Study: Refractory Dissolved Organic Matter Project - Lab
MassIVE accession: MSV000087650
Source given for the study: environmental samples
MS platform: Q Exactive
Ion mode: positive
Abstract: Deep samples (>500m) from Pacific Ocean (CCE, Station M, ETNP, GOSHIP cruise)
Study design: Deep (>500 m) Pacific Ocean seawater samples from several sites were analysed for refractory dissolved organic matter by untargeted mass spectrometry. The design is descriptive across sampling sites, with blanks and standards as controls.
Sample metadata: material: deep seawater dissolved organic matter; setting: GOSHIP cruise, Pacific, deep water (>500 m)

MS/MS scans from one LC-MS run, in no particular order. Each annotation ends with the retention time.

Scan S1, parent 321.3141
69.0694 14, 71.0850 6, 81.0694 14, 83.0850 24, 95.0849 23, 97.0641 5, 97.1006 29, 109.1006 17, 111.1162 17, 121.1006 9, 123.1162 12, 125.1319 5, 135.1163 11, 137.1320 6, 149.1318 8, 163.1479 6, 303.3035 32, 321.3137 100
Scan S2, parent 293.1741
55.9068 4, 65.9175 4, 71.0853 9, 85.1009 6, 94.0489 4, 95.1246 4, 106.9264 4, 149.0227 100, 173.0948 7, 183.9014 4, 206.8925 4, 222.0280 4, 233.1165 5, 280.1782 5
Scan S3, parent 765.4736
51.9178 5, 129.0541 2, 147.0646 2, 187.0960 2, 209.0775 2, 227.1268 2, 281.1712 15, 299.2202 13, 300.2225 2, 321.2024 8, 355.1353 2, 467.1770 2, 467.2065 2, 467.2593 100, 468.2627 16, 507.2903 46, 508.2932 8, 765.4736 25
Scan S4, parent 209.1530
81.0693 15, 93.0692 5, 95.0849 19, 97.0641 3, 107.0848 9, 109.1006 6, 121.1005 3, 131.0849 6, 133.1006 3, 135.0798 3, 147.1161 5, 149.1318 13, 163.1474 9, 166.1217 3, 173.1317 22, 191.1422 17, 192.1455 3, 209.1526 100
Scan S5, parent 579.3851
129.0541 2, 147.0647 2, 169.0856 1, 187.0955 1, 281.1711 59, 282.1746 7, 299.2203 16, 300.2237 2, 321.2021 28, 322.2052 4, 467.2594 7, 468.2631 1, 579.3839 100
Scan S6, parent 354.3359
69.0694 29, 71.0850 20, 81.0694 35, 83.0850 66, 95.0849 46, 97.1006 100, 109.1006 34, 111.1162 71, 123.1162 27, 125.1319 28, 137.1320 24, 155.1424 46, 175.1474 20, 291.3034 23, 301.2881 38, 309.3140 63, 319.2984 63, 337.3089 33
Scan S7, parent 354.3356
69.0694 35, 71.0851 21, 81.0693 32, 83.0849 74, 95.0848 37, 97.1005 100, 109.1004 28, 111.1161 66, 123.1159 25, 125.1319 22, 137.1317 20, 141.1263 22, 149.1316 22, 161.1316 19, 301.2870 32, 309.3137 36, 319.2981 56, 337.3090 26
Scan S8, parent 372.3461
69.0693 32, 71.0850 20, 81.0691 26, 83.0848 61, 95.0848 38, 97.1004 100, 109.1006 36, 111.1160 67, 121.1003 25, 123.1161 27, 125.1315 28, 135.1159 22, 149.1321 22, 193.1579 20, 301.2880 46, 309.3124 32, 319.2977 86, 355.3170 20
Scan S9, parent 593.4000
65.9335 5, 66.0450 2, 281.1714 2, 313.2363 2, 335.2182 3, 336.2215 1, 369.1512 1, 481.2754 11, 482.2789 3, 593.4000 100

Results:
S1 (321.3141): Composition C22H41O+; not identified further. Likely class: Fatty Acyls. Observed at 12.05 min.
Peaks: 321.3137: precursor | 303.3035: C22H39+ (H2O lost) | 163.1479: C12H19+ (C10H22O lost) | 149.1318: C11H17+ (C11H24O lost) | 137.1320: C10H17+ (C12H24O lost) | 135.1163: C10H15+ (C12H26O lost) | 125.1319: C9H17+ (C13H24O lost) | 123.1162: C9H15+ (C13H26O lost) | 121.1006: C9H13+ | 111.1162: C8H15+ | 109.1006: C8H13+ | 97.1006: C7H13+ | 97.0641: C6H9O+ | 95.0849: C7H11+ | 83.0850: C6H11+ | 81.0694: C6H9+ | 71.0850: C5H11+ | 69.0694: C5H9+
S2 (293.1741): Ion C17H25O4+, likely [M+H]+ of C17H24O4; structure open. Likely class: Benzene and substituted derivatives. Observed at 9.52 min.
Peaks: 233.1165: C14H17O3+ (C3H8O lost) | 173.0948: C12H13O+ (C5H12O3 lost) | 149.0227: C8H5O3+ (C9H20O lost) | 85.1009: C6H13+ | 71.0853: C5H11+
Structure candidates for C17H24O4 [M+H]+, most likely first: monoisononyl phthalate, CC(C)CCCCCCOC(=O)c1ccccc1C(=O)O 0.08 | 1-O-butyl 2-O-pentyl benzene-1,2-dicarboxylate, CCCCCOC(=O)c1ccccc1C(=O)OCCCC 0.06 | not listed 0.86
S3 (765.4736): Ion C40H70NaO12+, likely [M+Na]+ of C40H70O12; structure open. Observed at 11.46 min.
Peaks: 765.4736: precursor | 507.2903: C26H44NaO8+ | 467.2593: C23H40NaO8+ | 321.2024: C17H30NaO4+ | 299.2202: C17H31O4+ | 281.1712: C14H26NaO4+
S4 (209.1530): Composition C13H21O2+; not identified further. Observed at 10.91 min.
Peaks: 209.1526: precursor | 191.1422: C13H19O+ (H2O lost) | 173.1317: C13H17+ (2 H2O lost) | 163.1474: C12H19+ (CH2O2 lost) | 149.1318: C11H17+ (C2H4O2 lost) | 147.1161: C11H15+ (C2H6O2 lost) | 135.0798: C9H11O+ (C4H10O lost) | 133.1006: C10H13+ (C3H8O2 lost) | 131.0849: C10H11+ (C3H10O2 lost) | 121.1005: C9H13+ (C4H8O2 lost) | 109.1006: C8H13+ (C5H8O2 lost) | 107.0848: C8H11+ (C5H10O2 lost) | 97.0641: C6H9O+ (C7H12O lost) | 95.0849: C7H11+ (C6H10O2 lost) | 93.0692: C7H9+ (C6H12O2 lost) | 81.0693: C6H9+ (C7H12O2 lost)
S5 (579.3851): Ion C31H56NaO8+, likely [M+Na]+ of C31H56O8; structure open. Observed at 11.43 min.
Peaks: 579.3839: precursor | 467.2594: C23H40NaO8+ (C8H16 lost) | 321.2021: C17H30NaO4+ | 299.2203: C17H31O4+ | 281.1711: C14H26NaO4+
S6 (354.3359): Composition C22H44NO2+; not identified further. Observed at 10.71 min.
Peaks: 337.3089: C22H41O2+ (NH3 lost) | 319.2984: C22H39O+ (H2O + NH3 lost) | 309.3140: C21H41O+ (CH3NO lost) | 301.2881: C22H37+ (2 H2O + NH3 lost) | 291.3034: C21H39+ (CH5NO2 lost) | 175.1474: C13H19+ (C9H25NO2 lost) | 155.1424: C10H19O+ (C12H25NO lost) | 137.1320: C10H17+ | 125.1319: C9H17+ | 123.1162: C9H15+ | 111.1162: C8H15+ | 109.1006: C8H13+ | 97.1006: C7H13+ | 95.0849: C7H11+ | 83.0850: C6H11+ | 81.0694: C6H9+ | 71.0850: C5H11+ | 69.0694: C5H9+
S7 (354.3356): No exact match. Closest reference: FA 22:1 amide ([M+H]+ 338.3417), shifted by +15.9949 (+O). Likely C22H43NO2, observed as [M+H]+. The link is tentative. Observed at 9.72 min.
Peaks: 337.3090: C22H41O2+ (NH3 lost) | 319.2981: C22H39O+ (H2O + NH3 lost) | 149.1316: C11H17+ | 141.1263: C9H17O+ | 137.1317: C10H17+ | 125.1319: C9H17+ | 123.1159: C9H15+ | 111.1161: C8H15+ | 109.1004: C8H13+ | 97.1005: C7H13+ | 95.0848: C7H11+ | 83.0849: C6H11+ | 81.0693: C6H9+ | 71.0851: C5H11+ | 69.0694: C5H9+
S8 (372.3461): Composition C22H46NO3+; not identified further. Observed at 9.72 min.
Peaks: 319.2977: C22H39O+ (2 H2O + NH3 lost) | 301.2880: C22H37+ (H9NO3 lost) | 193.1579: C13H21O+ (C9H25NO2 lost) | 149.1321: C11H17+ | 135.1159: C10H15+ | 125.1315: C9H17+ | 123.1161: C9H15+ | 121.1003: C9H13+ | 111.1160: C8H15+ | 109.1006: C8H13+ | 97.1004: C7H13+ | 95.0848: C7H11+ | 83.0848: C6H11+ | 81.0691: C6H9+ | 71.0850: C5H11+ | 69.0693: C5H9+
S9 (593.4000): Ion C32H58NaO8+, likely [M+Na]+ of C32H58O8; structure open. Likely class: Fatty Acyls. Observed at 11.55 min.
Peaks: 593.4000: precursor | 481.2754: C24H42NaO8+ (C8H16 lost) | 369.1512: C16H26NaO8+ | 335.2182: C18H32NaO4+ | 313.2363: C18H33O4+ | 281.1714: C14H26NaO4+
